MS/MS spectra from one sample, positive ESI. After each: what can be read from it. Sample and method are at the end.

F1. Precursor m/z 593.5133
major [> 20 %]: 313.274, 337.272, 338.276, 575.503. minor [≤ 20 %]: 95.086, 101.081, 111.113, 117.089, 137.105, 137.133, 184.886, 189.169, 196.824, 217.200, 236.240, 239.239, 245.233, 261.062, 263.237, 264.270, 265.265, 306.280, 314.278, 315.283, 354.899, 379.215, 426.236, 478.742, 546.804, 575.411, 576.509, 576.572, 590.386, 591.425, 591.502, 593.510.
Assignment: Fragments: 575.503 C37H67O4+, 337.272 C21H37O3+, 313.274 C19H37O3+, 263.237 C18H31O+, 137.133 C10H17+, 95.086 C7H11+. Likely formula C37H68O5 ([M+H]+, ion C37H69O5+). Class: Glycerolipids. Estimated probability 0.92. It comes off at 9.0 min.

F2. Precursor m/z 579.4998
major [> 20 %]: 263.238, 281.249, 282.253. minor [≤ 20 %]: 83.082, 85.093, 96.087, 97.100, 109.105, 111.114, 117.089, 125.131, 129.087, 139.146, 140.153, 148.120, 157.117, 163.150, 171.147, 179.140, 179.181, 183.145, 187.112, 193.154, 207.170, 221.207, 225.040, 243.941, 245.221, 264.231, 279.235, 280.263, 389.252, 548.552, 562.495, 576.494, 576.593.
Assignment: The ion is C36H67O5+. Estimated probability 0.95. It comes off at 8.8 min.
Chance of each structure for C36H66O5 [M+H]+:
- CCCCCCC(O)CC=CCCCCCCCC(=O)OC(CC=CCCCCCCCC(=O)O)CCCCCC 0.07
- CCCCCCC(O)CC=CCCCCCCCC(=O)OC(=O)CCCCCCCC=CCC(O)CCCCCC 0.05
- something else 0.88

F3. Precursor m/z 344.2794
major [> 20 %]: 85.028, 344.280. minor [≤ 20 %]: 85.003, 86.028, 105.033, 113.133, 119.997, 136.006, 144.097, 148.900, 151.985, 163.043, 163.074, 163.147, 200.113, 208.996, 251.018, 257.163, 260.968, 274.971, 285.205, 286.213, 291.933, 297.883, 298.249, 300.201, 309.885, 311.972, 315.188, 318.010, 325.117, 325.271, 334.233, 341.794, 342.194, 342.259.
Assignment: The ion is C19H38NO4+. Estimated probability 0.99. It comes off at 4.9 min.

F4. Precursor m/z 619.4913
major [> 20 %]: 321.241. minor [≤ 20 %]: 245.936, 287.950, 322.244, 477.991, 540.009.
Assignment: The ion is C36H68NaO6+. Estimated probability 0.90. It comes off at 6.0 min.

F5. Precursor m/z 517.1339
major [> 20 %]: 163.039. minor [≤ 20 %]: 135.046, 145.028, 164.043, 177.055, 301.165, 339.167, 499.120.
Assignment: Likely formula C25H24O12 ([M+H]+, ion C25H25O12+). Estimated probability 0.77. It comes off at 3.1 min.

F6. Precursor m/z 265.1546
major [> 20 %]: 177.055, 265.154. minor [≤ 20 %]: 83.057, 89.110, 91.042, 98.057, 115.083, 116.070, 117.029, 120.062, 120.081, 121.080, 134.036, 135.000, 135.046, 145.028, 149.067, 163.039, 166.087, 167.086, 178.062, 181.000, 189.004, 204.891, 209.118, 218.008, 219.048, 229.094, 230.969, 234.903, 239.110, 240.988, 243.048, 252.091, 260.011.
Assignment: Fragment formulas: 177.055 C10H9O3+, 145.028 C9H5O2+. Likely formula C14H20N2O3 ([M+H]+, ion C14H21N2O3+). Estimated probability 0.96. It comes off at 1.9 min.
Chance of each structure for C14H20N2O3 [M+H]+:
- Feruloylputrescine, COc1cc(C=CC(=O)NCCCCN)ccc1O 0.44
- COc1ccc(C=CC(=O)NCCCCN)cc1O 0.05
- something else 0.51

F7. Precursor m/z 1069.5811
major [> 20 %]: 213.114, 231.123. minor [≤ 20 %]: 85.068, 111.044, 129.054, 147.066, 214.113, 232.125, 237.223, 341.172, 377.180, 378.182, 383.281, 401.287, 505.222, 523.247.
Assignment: The ion is C51H89O23+. Estimated probability 0.95. It comes off at 6.3 min.

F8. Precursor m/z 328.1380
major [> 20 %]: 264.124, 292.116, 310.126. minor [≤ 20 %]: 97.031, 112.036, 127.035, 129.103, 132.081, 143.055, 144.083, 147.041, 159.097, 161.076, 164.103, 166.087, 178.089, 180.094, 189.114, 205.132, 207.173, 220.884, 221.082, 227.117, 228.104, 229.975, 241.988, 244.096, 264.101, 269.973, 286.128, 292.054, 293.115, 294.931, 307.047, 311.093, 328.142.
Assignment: Tentative composition C15H22NO7+. Estimated probability 0.80. It comes off at 0.6 min.

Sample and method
Organism or sample type: Homo sapiens
Instrument: impact
Time: day 24
Method: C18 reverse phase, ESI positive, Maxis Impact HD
Clinical group: healthy
Extract: ethanol-water (9:1)
Material: feces
Dataset: Malawi Legume Study
Keywords: Stool, metabolomics
